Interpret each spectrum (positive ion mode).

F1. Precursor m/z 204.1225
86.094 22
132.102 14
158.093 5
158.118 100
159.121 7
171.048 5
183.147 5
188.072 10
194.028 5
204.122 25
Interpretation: The ion is C9H18NO4+. Class: Carboxylic acids and derivatives. Estimated probability 1.00. It comes off at 2.1 min.
Peak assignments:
- 204.122 = C9H18NO4+ (precursor)
- 158.118 = C8H16NO2+ (CH2O2 lost)
- 132.102 = C6H14NO2+ (C3H4O2 lost)

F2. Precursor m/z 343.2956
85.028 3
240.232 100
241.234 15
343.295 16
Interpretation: The ion is C19H39N2O3+. Class: Carboxylic acids and derivatives. Estimated probability 1.00. It comes off at 3.0 min.
Peak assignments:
- 343.295 = C19H39N2O3+ (precursor)
- 240.232 = C15H30NO+

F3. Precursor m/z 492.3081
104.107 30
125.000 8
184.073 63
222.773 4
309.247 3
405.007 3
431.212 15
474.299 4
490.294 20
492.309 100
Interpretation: [M+H]+ of LPC 16:2, C24H46NO7P (rule-based lipid annotation). It comes off at 3.6 min.
Peak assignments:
- 492.309 = C24H47NO7P+ (precursor)
- 184.073 = C5H15NO4P+
- 125.000 = C2H6O4P+
- 104.107 = C5H14NO+

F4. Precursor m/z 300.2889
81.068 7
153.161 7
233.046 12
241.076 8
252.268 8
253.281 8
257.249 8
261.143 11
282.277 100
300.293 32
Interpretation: The ion is C18H38NO2+. Estimated probability 1.00. It comes off at 3.8 min.
Peak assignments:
- 282.277 = C18H36NO+ (H2O lost)
- 252.268 = C17H34N+ (CH4O2 lost)

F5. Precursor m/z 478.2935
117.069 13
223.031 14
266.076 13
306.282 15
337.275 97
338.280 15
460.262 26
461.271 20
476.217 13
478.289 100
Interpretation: Lipid: LPE 18:2 (C23H44NO7P, [M+H]+). It comes off at 4.0 min.
Peak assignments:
- 478.289 = C23H45NO7P+ (precursor)
- 117.069 = C9H9+

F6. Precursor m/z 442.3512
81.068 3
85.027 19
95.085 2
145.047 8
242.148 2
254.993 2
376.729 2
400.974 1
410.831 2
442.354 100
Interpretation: Level 3: CAR 18:1;O | C25H47NO5 | [M+H]+. Only the carbons, unsaturation and extra oxygens of the chain are known. It comes off at 4.1 min.
Peak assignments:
- 442.354 = C25H48NO5+ (precursor)
- 95.085 = C7H11+
- 85.027 = C4H5O2+

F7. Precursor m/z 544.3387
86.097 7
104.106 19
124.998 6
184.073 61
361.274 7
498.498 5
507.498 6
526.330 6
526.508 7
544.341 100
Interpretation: LPC 20:4, C28H50NO7P, [M+H]+; lysophosphatidylcholine by its class-specific fragments. The chain is known only by its carbons and double bonds. It comes off at 4.1 min.
Peak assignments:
- 544.341 = C28H51NO7P+ (precursor)
- 361.274 = C23H37O3+
- 184.073 = C5H15NO4P+
- 124.998 = C2H6O4P+
- 104.106 = C5H14NO+
- 86.097 = C5H12N+

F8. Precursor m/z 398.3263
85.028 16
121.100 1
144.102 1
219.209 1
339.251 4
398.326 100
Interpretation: acylcarnitine; CAR 16:1; C23H43NO4; [M+H]+. The chain is known only by its carbons and double bonds. It comes off at 4.2 min.
Peak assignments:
- 398.326 = C23H44NO4+ (precursor)
- 339.251 = C20H35O4+ (C3H9N lost)
- 219.209 = C16H27+
- 85.028 = C4H5O2+

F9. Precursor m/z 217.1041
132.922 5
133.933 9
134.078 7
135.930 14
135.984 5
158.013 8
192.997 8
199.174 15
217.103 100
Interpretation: No annotation. It comes off at 4.2 min.

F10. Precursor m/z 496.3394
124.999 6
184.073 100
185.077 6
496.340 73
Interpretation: The ion is C24H51NO7P+. Class: Glycerophospholipids. Estimated probability 0.99. It comes off at 4.2 min.
Peak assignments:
- 496.340 = C24H51NO7P+ (precursor)
- 184.073 = C5H15NO4P+
- 124.999 = C2H6O4P+

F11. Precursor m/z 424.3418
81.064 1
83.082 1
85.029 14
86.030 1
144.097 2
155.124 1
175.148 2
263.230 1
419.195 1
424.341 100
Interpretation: The ion is C25H46NO4+. Class: Fatty Acyls. Estimated probability 0.99. It comes off at 4.5 min.
Peak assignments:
- 424.341 = C25H46NO4+ (precursor)
- 175.148 = C13H19+
- 85.029 = C4H5O2+

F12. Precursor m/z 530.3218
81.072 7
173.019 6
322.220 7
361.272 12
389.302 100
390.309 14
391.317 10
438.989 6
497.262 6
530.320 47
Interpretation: LPE 22:4, C27H48NO7P, [M+H]+; lysophosphatidylethanolamine by its class-specific fragments. It comes off at 4.6 min.
Peak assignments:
- 530.320 = C27H49NO7P+ (precursor)
- 390.309 = C25H42O3+•
- 389.302 = C25H41O3+
- 361.272 = C23H37O3+
- 173.019 = C3H10O6P+

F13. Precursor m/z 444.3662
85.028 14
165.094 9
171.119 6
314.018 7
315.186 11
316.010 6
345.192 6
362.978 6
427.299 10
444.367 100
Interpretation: [M+H]+ of CAR 18:0;O, C25H49NO5 (rule-based lipid annotation). The places of the oxygens and of any double bond are not determined. It comes off at 4.7 min.
Peak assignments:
- 444.367 = C25H50NO5+ (precursor)
- 85.028 = C4H5O2+

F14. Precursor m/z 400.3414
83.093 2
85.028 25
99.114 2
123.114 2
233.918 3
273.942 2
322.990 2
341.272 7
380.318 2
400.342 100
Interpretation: The ion is C23H46NO4+. Class: Fatty Acyls. Estimated probability 1.00. It comes off at 4.9 min.
Peak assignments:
- 400.342 = C23H46NO4+ (precursor)
- 85.028 = C4H5O2+

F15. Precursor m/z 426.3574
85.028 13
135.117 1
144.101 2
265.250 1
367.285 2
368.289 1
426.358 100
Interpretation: acylcarnitine; CAR 18:1; C25H47NO4; [M+H]+. The chain is known only by its carbons and double bonds. It comes off at 5.0 min.
Peak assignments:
- 426.358 = C25H48NO4+ (precursor)
- 367.285 = C22H39O4+ (C3H9N lost)
- 144.101 = C7H14NO2+
- 135.117 = C10H15+
- 85.028 = C4H5O2+

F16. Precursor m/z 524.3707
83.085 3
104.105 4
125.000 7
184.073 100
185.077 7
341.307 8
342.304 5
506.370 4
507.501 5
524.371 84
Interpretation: The ion is C26H55NO7P+. Class: Glycerophospholipids. Estimated probability 1.00. It comes off at 5.2 min.
Peak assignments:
- 524.371 = C26H55NO7P+ (precursor)
- 184.073 = C5H15NO4P+
- 125.000 = C2H6O4P+

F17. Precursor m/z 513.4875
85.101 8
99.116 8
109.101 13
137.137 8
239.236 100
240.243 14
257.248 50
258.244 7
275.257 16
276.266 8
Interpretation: The ion is C32H65O4+. Estimated probability 0.99. It comes off at 7.7 min.
Peak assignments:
- 275.257 = C16H35O3+
- 257.248 = C16H33O2+
- 239.236 = C16H31O+
- 109.101 = C8H13+
- 99.116 = C7H15+
- 85.101 = C6H13+

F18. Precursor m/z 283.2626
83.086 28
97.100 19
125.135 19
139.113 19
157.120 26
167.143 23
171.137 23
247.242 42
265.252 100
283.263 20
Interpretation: The ion is C18H35O2+. Estimated probability 1.00. It comes off at 8.0 min.
Peak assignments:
- 283.263 = C18H35O2+ (precursor)
- 265.252 = C18H33O+ (H2O lost)
- 247.242 = C18H31+ (2 H2O lost)
- 171.137 = C10H19O2+
- 167.143 = C11H19O+
- 97.100 = C7H13+
- 83.086 = C6H11+

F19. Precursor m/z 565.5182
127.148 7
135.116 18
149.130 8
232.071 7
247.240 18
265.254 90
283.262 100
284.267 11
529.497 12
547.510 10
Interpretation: The ion is C36H69O4+. This ion alone may not settle the call. Estimated probability 0.93. It comes off at 8.0 min.
Peak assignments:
- 529.497 = C36H65O2+ (2 H2O lost)
- 283.262 = C18H35O2+
- 247.240 = C18H31+
- 135.116 = C10H15+
- 127.148 = C9H19+

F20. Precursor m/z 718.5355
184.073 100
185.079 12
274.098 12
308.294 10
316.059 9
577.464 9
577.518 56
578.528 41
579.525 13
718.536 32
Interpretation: The ion is C39H77NO8P+. Class: Glycerophospholipids. Estimated probability 0.99. It comes off at 8.6 min.
Peak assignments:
- 718.536 = C39H77NO8P+ (precursor)
- 577.518 = C37H69O4+
- 308.294 = C20H38NO+
- 184.073 = C5H15NO4P+

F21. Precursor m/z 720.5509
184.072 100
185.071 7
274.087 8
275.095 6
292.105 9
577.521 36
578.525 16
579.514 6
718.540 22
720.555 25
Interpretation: phosphatidylcholine; PC 31:0; C39H78NO8P; [M+H]+. Only the total of carbons and double bonds is known. It comes off at 8.9 min.
Peak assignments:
- 720.555 = C39H79NO8P+ (precursor)
- 184.072 = C5H15NO4P+

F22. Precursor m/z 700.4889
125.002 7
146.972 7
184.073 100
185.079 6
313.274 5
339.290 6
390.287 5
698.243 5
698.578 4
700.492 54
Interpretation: phosphatidylcholine; PC 30:3; C38H70NO8P; [M+H]+. Sum composition; the individual chains are not resolved. It comes off at 9.1 min.
Peak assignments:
- 700.492 = C38H71NO8P+ (precursor)
- 313.274 = C19H37O3+
- 185.079 = C9H13O4+
- 184.073 = C5H15NO4P+

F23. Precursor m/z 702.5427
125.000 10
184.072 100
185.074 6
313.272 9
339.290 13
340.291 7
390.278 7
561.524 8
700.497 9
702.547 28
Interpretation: The ion is C39H77NO7P+. Class: Glycerophospholipids. Estimated probability 0.91. It comes off at 9.2 min.
Peak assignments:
- 702.547 = C39H77NO7P+ (precursor)
- 561.524 = C37H69O3+
- 339.290 = C24H37N+•
- 313.272 = C19H37O3+
- 184.072 = C5H15NO4P+
- 125.000 = C2H6O4P+

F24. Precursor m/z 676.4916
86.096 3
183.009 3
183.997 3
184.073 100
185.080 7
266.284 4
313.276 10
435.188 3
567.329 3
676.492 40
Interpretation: Level 3: PC 28:1 | C36H70NO8P | [M+H]+. Only the total of carbons and double bonds is known. It comes off at 9.3 min.
Peak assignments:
- 676.492 = C36H71NO8P+ (precursor)
- 266.284 = C18H36N+
- 185.080 = C9H13O4+
- 184.073 = C5H15NO4P+

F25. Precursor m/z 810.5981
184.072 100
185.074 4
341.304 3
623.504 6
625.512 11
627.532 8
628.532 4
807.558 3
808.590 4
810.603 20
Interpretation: C46H85NO8P+; most likely C46H84NO8P as [M+H]+. No structure assigned. Class: Glycerophospholipids. Estimated probability 0.92. It comes off at 9.4 min.
Peak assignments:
- 810.603 = C46H85NO8P+ (precursor)
- 627.532 = C41H71O4+
- 625.512 = C34H74O7P+
- 184.072 = C5H15NO4P+

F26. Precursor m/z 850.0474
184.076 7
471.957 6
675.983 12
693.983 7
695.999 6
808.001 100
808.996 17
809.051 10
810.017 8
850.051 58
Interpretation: Unassigned. It comes off at 9.4 min.

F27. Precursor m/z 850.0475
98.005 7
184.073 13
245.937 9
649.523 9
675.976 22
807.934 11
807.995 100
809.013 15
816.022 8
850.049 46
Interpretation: Not annotated. It comes off at 9.5 min.

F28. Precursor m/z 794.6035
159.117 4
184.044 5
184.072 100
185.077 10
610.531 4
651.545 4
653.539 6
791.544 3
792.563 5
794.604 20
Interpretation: Lipid: PC O-38:5 (C46H84NO7P, [M+H]+). Only the total of carbons and double bonds is known. It comes off at 9.5 min.
Peak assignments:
- 794.604 = C46H85NO7P+ (precursor)
- 651.545 = C40H76O4P+
- 184.072 = C5H15NO4P+

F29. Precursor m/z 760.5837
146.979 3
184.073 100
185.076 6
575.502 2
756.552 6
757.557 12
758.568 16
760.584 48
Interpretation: C42H83NO8P+; most likely C42H82NO8P as [M+H]+. No structure assigned. Class: Glycerophospholipids. Estimated probability 0.94. It comes off at 9.6 min.
Peak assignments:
- 760.584 = C42H83NO8P+ (precursor)
- 184.073 = C5H15NO4P+

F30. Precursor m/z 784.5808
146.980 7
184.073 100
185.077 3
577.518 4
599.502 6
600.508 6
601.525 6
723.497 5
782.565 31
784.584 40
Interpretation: C44H83NO8P+; most likely C44H82NO8P as [M+H]+. No structure assigned. Class: Glycerophospholipids. Estimated probability 0.96. It comes off at 9.7 min.
Peak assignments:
- 784.584 = C44H83NO8P+ (precursor)
- 600.508 = C35H71NO4P+
- 599.502 = C39H67O4+
- 577.518 = C37H69O4+
- 184.073 = C5H15NO4P+

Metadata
Organism: Mus musculus
Acquired on: Bruker impact HD (Q-TOF)
Sample metadata: time: embryonic day 15.5
Project: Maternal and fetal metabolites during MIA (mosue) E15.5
Keywords: pregnancy, microbiome, fetomaternal, E15.5
Repository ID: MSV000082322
